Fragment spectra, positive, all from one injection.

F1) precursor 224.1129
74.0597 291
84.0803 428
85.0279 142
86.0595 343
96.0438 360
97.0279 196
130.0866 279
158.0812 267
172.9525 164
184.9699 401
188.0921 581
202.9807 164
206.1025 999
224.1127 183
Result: C8H18NO6+; most likely C8H17NO6 as [M+H]+. No structure assigned. Likely class: Organooxygen compounds. tR 18 s.
Peaks:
74.0597 C3H8NO+ (loss of C5H10O5)
84.0803 C5H10N+ (loss of C3H8O6)
85.0279 C4H5O2+ (loss of C4H13NO4)
86.0595 C4H8NO+ (loss of C4H10O5)
96.0438 C5H6NO+ (loss of C3H12O5)
97.0279 C5H5O2+ (loss of C3H13NO4)
130.0866 C6H12NO2+ (loss of C2H6O4)
158.0812 C7H12NO3+ (loss of CH6O3)
188.0921 C8H14NO4+ (loss of 2 H2O)
206.1025 C8H16NO5+ (loss of H2O)
224.1127 C8H18NO6+ precursor
Possible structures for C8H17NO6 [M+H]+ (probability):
O=CC(NCCO)C(O)C(O)C(O)CO (in silico): 9%
3-(2-hydroxyethylamino)-6-(hydroxymethyl)oxane-2,4,5-triol, OCCNC1C(O)OC(CO)C(O)C1O: 3%
other: 88%

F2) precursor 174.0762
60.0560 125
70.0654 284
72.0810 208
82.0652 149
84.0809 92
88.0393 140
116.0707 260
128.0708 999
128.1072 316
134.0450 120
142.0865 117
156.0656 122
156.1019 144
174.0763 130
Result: C7H12NO4+; most likely C7H11NO4 as [M+H]+. No structure assigned. Likely class: Carboxylic acids and derivatives. tR 20 s.
Peaks:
70.0654 C4H8N+ (loss of C3H4O4)
72.0810 C4H10N+ (loss of C3H2O4)
82.0652 C5H8N+ (loss of C2H4O4)
84.0809 C5H10N+ (loss of C2H2O4)
88.0393 C3H6NO2+ (loss of C4H6O2)
116.0707 C5H10NO2+ (loss of C2H2O2)
128.0708 C6H10NO2+ (loss of CH2O2)
134.0450 C4H8NO4+ (loss of C3H4)
156.0656 C7H10NO3+ (loss of H2O)
174.0763 C7H12NO4+ precursor

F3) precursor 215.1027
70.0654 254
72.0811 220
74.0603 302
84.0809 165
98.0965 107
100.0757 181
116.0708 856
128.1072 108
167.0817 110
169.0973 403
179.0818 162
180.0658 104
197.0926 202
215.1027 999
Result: C9H15N2O4+; most likely C9H14N2O4 as [M+H]+. No structure assigned. tR 20 s.
Peaks:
70.0654 C4H8N+ (loss of C5H7NO4)
72.0811 C4H10N+ (loss of C5H5NO4)
74.0603 C3H8NO+ (loss of C6H7NO3)
84.0809 C5H10N+ (loss of C4H5NO4)
98.0965 C6H12N+ (loss of C3H3NO4)
100.0757 C5H10NO+ (loss of C4H5NO3)
116.0708 C5H10NO2+ (loss of C4H5NO2)
128.1072 C7H14NO+ (loss of C2HNO3)
167.0817 C8H11N2O2+ (loss of CH4O2)
169.0973 C8H13N2O2+ (loss of CH2O2)
179.0818 C9H11N2O2+ (loss of 2 H2O)
180.0658 C9H10NO3+ (loss of H2O + NH3)
197.0926 C9H13N2O3+ (loss of H2O)
215.1027 C9H15N2O4+ precursor

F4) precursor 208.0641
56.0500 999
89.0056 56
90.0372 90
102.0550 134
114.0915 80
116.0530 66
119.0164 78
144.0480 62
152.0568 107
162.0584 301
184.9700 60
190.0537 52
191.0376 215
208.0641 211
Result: The ion is C7H14NO4S+. Likely class: Carboxylic acids and derivatives. tR 21 s.
Peaks:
56.0500 C3H6N+ (loss of C4H8O4S)
89.0056 C3H5OS+ (loss of C4H9NO3)
90.0372 C3H8NS+ (loss of C4H6O4)
102.0550 C4H8NO2+ (loss of C3H6O2S)
114.0915 C6H12NO+ (loss of CH2O3S)
116.0530 C5H10NS+ (loss of C2H4O4)
119.0164 C4H7O2S+ (loss of C3H7NO2)
144.0480 C6H10NOS+ (loss of CH2O2 + H2O)
162.0584 C6H12NO2S+ (loss of CH2O2)
190.0537 C7H12NO3S+ (loss of H2O)
191.0376 C7H11O4S+ (loss of NH3)
208.0641 C7H14NO4S+ precursor

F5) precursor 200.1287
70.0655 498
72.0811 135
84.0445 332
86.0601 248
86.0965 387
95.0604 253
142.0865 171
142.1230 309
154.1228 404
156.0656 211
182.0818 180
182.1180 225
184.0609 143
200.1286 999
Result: The ion is C10H18NO3+. tR 23 s.
Peaks:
70.0655 C4H8N+ (loss of C6H10O3)
72.0811 C4H10N+ (loss of C6H8O3)
84.0445 C4H6NO+ (loss of C6H12O2)
86.0601 C4H8NO+ (loss of C6H10O2)
86.0965 C5H12N+ (loss of C5H6O3)
142.0865 C7H12NO2+ (loss of C3H6O)
142.1230 C8H16NO+ (loss of C2H2O2)
154.1228 C9H16NO+ (loss of CH2O2)
156.0656 C7H10NO3+ (loss of C3H8)
182.1180 C10H16NO2+ (loss of H2O)
200.1286 C10H18NO3+ precursor

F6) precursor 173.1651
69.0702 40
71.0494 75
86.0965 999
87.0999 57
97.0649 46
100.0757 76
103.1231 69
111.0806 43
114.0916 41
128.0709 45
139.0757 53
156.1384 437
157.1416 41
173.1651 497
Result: C9H21N2O+; most likely C9H20N2O as [M+H]+. No structure assigned. Likely class: Carboximidic acids and derivatives. tR 29 s.
Peaks:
69.0702 C5H9+ (loss of C4H12N2O)
71.0494 C4H7O+ (loss of C5H14N2)
86.0965 C5H12N+ (loss of C4H9NO)
100.0757 C5H10NO+ (loss of C4H11N)
103.1231 C5H15N2+ (loss of C4H6O)
114.0916 C6H12NO+ (loss of C3H9N)
156.1384 C9H18NO+ (loss of NH3)
173.1651 C9H21N2O+ precursor

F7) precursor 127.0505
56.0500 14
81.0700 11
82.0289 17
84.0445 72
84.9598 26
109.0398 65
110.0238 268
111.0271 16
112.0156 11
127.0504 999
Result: Thymine, C5H6N2O2, [M+H]+, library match (level 2). SMILES Cc1cnc(O)nc1O. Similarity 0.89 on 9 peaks. tR 30 s.
Peaks:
56.0500 C3H6N+ (loss of C2HNO2)
82.0289 C4H4NO+ (loss of CH3NO)
84.0445 C4H6NO+ (loss of HNCO)
109.0398 C5H5N2O+ (loss of H2O)
110.0238 C5H4NO2+ (loss of NH3)
127.0504 C5H7N2O2+ precursor

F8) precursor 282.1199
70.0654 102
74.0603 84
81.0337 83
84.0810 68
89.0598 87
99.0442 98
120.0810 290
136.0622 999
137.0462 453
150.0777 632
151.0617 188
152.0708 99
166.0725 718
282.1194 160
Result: The ion is C11H16N5O4+. Likely class: Purine nucleosides. tR 30 s.
Peaks:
70.0654 C4H8N+
74.0603 C3H8NO+
81.0337 C5H5O+
84.0810 C5H10N+ (loss of C6H6N4O4)
89.0598 C4H9O2+ (loss of C7H7N5O2)
99.0442 C5H7O2+ (loss of C6H9N5O2)
120.0810 C8H10N+ (loss of C3H6N4O4)
136.0622 C5H6N5+ (loss of C6H10O4)
137.0462 C5H5N4O+ (loss of C6H11NO3)
150.0777 C6H8N5+ (loss of C5H8O4)
151.0617 C6H7N4O+ (loss of C5H9NO3)
152.0708 C8H10NO2+ (loss of C3H6N4O2)
166.0725 C6H8N5O+ (loss of C5H8O3)
282.1194 C11H16N5O4+ precursor

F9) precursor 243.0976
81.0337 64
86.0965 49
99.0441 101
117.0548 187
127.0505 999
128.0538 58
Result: Putatively Thymidine (C10H14N2O5, [M+H]+): Cc1cn(C2CC(O)C(CO)O2)c(=O)[nH]c1=O. tR 31 s.
Peaks:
81.0337 C5H5O+ (loss of C5H10N2O4)
99.0441 C5H7O2+ (loss of C5H8N2O3)
117.0548 C5H9O3+ (piece *C1CC(O)C(CO)O1)
127.0505 C5H7N2O2+ (piece *n1cc(C)c(=O)[nH]c1=O)

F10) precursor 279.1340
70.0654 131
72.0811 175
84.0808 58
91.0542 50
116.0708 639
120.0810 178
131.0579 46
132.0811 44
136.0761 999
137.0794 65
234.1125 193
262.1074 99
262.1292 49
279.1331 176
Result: C14H19N2O4+; most likely C14H18N2O4 as [M+H]+. No structure assigned. Likely class: Carboxylic acids and derivatives. tR 39 s.
Peaks:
70.0654 C4H8N+
72.0811 C4H10N+
84.0808 C5H10N+ (loss of C9H9NO4)
91.0542 C7H7+ (loss of C7H12N2O4)
116.0708 C5H10NO2+ (loss of C9H9NO2)
120.0810 C8H10N+ (loss of C6H9NO4)
132.0811 C9H10N+ (loss of C5H9NO4)
136.0761 C8H10NO+ (loss of C6H9NO3)
234.1125 C13H16NO3+ (loss of CH3NO)
262.1074 C14H16NO4+ (loss of NH3)
279.1331 C14H19N2O4+ precursor
Possible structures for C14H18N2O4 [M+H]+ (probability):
tyrosyl-proline, NC(Cc1ccc(O)cc1)C(=O)N1CCCC1C(=O)O: 30%
prolyltyrosine, O=C(O)C(Cc1ccc(O)cc1)NC(=O)C1CCCN1: 3%
other: 67%

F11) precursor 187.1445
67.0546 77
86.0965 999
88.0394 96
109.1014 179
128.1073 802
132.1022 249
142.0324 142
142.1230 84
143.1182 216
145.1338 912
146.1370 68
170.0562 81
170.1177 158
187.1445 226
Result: The ion is C9H19N2O2+. Likely class: Carboxylic acids and derivatives. Possibly formed in the source. tR 43 s.
Peaks:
67.0546 C5H7+ (loss of C4H12N2O2)
86.0965 C5H12N+ (loss of C4H7NO2)
88.0394 C3H6NO2+ (loss of C6H13N)
109.1014 C8H13+ (loss of CH6N2O2)
128.1073 C7H14NO+ (loss of C2H5NO)
132.1022 C6H14NO2+ (loss of C3H5N)
142.1230 C8H16NO+ (loss of CH3NO)
143.1182 C7H15N2O+ (loss of C2H4O)
145.1338 C7H17N2O+ (loss of C2H2O)
170.1177 C9H16NO2+ (loss of NH3)
187.1445 C9H19N2O2+ precursor

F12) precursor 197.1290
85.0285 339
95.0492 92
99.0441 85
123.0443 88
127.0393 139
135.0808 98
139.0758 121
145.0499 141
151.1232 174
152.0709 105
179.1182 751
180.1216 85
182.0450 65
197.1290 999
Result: Level 4: C10H17N2O2+. tR 46 s.
Peaks:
85.0285 C4H5O2+ (loss of C6H12N2)
95.0492 C6H7O+ (loss of C4H10N2O)
99.0441 C5H7O2+ (loss of C5H10N2)
123.0443 C7H7O2+ (loss of C3H10N2)
135.0808 C9H11O+ (loss of CH6N2O)
139.0758 C8H11O2+ (loss of C2H6N2)
151.1232 C9H15N2+ (loss of CH2O2)
152.0709 C8H10NO2+ (loss of C2H7N)
179.1182 C10H15N2O+ (loss of H2O)
197.1290 C10H17N2O2+ precursor

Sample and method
Source: Homo sapiens
Instrument: Q Exactive
Study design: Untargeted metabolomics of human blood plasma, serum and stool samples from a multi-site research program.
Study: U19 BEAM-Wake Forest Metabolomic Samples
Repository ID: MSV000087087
